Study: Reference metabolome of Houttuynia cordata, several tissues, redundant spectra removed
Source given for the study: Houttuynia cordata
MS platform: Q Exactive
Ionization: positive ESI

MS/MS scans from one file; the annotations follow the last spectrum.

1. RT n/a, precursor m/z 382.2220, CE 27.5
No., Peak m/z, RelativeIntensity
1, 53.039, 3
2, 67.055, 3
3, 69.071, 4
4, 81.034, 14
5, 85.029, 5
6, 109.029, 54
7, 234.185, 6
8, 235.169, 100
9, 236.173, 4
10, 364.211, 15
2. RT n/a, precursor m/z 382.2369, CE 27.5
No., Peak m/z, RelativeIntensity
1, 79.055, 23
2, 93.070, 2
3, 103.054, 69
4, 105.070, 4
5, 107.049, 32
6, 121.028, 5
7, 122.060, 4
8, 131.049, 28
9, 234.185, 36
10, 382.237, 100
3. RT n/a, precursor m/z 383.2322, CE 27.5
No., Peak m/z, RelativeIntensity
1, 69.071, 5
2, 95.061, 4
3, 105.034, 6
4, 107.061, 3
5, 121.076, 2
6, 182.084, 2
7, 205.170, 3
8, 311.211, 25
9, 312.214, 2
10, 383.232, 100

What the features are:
1 (382.2220): Ion formula C20H32NO6+; adduct and structure open. Class: Carboxylic acids and derivatives.
2 (382.2369): Ion formula probably C24H32NO3+.
Ranked candidates: 0.20 CCCC(C)C(OC(=O)C=Cc1ccccc1)C(C)C(O)CC=CC=CC(N)=O as [M+H-H2O]+; 0.10 CC(=CC=CC1CCC(=O)N1CCc1ccc(C(=O)O)cc1)CC1CCCC1 as [M+H]+; 0.05 CC(C)=CCCC(C)=CC=CC1CCC(=O)N1CCc1ccc(C(=O)O)cc1 as [M+H]+; 0.65 not listed
3 (383.2322): Ion formula probably C23H31N2O3+. (p = 0.68)
